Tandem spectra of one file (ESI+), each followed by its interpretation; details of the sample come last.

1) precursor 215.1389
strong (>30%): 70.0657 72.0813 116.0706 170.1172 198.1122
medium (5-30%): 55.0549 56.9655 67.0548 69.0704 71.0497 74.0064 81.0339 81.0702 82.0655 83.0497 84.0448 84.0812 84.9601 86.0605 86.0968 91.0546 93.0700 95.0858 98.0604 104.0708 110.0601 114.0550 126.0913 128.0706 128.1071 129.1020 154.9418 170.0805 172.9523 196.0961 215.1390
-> Composition C10H19N2O3+; not identified further. Confidence 0.99. Eluted at 1.0 min.
Peak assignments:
215.1390 C10H19N2O3+ precursor
198.1122 C10H16NO3+ loss of NH3
170.1172 C9H16NO2+ loss of CH3NO
170.0805 C8H12NO3+ loss of C2H7N
129.1020 C6H13N2O+ loss of C4H6O2
128.1071 C7H14NO+ loss of C3H5NO2
128.0706 C6H10NO2+ loss of C4H9NO
126.0913 C7H12NO+ loss of C3H7NO2
116.0706 C5H10NO2+ loss of C5H9NO
114.0550 C5H8NO2+ loss of C5H11NO
110.0601 C6H8NO+ loss of C4H11NO2
104.0708 C4H10NO2+ loss of C6H9NO
98.0604 C5H8NO+ loss of C5H11NO2
95.0858 C7H11+ loss of C3H8N2O3
93.0700 C7H9+ loss of C3H10N2O3
91.0546 C7H7+ loss of C3H12N2O3
86.0968 C5H12N+ loss of C5H7NO3
86.0605 C4H8NO+ loss of C6H11NO2
84.0812 C5H10N+ loss of C5H9NO3
84.0448 C4H6NO+ loss of C6H13NO2
83.0497 C5H7O+ loss of C5H12N2O2
82.0655 C5H8N+ loss of C5H11NO3
81.0702 C6H9+ loss of C4H10N2O3
81.0339 C5H5O+ loss of C5H14N2O2
72.0813 C4H10N+ loss of C6H9NO3
71.0497 C4H7O+ loss of C6H12N2O2
70.0657 C4H8N+ loss of C6H11NO3
69.0704 C5H9+ loss of C5H10N2O3
67.0548 C5H7+ loss of C5H12N2O3
55.0549 C4H7+ loss of C6H12N2O3

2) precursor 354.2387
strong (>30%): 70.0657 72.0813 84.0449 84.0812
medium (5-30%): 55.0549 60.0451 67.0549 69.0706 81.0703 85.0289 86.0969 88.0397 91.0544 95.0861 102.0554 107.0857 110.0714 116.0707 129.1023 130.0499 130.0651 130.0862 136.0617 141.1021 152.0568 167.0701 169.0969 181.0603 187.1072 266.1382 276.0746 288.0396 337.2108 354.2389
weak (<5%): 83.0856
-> Tentative composition C18H32N3O4+. Confidence 0.68. Eluted at 1.0 min.
Peak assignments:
354.2389 C18H32N3O4+ precursor
266.1382 C14H20NO4+ loss of C4H12N2
187.1072 C8H15N2O3+ loss of C10H17NO
181.0603 C8H9N2O3+ loss of C10H23NO
169.0969 C8H13N2O2+ loss of C10H19NO2
167.0701 C9H11O3+ loss of C9H21N3O
141.1021 C7H13N2O+
130.0862 C6H12NO2+
130.0651 C9H8N+
130.0499 C5H8NO3+
129.1023 C6H13N2O+
116.0707 C5H10NO2+
110.0714 C5H8N3+
107.0857 C8H11+
102.0554 C4H8NO2+
95.0861 C7H11+
91.0544 C7H7+
88.0397 C3H6NO2+
86.0969 C5H12N+
85.0289 C4H5O2+
84.0812 C5H10N+
84.0449 C4H6NO+
83.0856 C6H11+
81.0703 C6H9+
72.0813 C4H10N+
70.0657 C4H8N+
69.0706 C5H9+
67.0549 C5H7+
60.0451 C2H6NO+
55.0549 C4H7+
Ranked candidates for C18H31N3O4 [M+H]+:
COc1cc(CCC(=O)NCCCNCCCCN)cc(OC)c1O (in silico): 0.16
something else: 0.84

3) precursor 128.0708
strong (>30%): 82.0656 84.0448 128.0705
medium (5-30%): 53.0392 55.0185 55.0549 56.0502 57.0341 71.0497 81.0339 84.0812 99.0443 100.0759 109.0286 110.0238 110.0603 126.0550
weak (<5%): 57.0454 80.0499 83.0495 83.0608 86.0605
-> Composition C6H10NO2+; not identified further. Confidence 1.00. Eluted at 1.0 min.
Peak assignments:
128.0705 C6H10NO2+ precursor
110.0603 C6H8NO+ loss of H2O
100.0759 C5H10NO+ loss of CO
99.0443 C5H7O2+ loss of CH3N
86.0605 C4H8NO+ loss of C2H2O
84.0812 C5H10N+ loss of CO2
84.0448 C4H6NO+ loss of C2H4O
83.0495 C5H7O+ loss of CH3NO
82.0656 C5H8N+ loss of CH2O2
81.0339 C5H5O+ loss of CH5NO
80.0499 C5H6N+ loss of CH4O2
71.0497 C4H7O+ loss of C2H3NO
57.0341 C3H5O+ loss of C3H5NO
56.0502 C3H6N+ loss of C3H4O2
55.0549 C4H7+ loss of C2H3NO2
55.0185 C3H3O+ loss of C3H7NO
53.0392 C4H5+ loss of C2H5NO2

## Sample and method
Species: Mus musculus
Instrument: Q Exactive Plus
This injection: time: 17 days after infection; treatment: infected, vehicle (water); material: liver; health: acute Chagas disease; strain: C3H/HeJ; method: C8 column, positive mode, Q Exactive Plus
Study: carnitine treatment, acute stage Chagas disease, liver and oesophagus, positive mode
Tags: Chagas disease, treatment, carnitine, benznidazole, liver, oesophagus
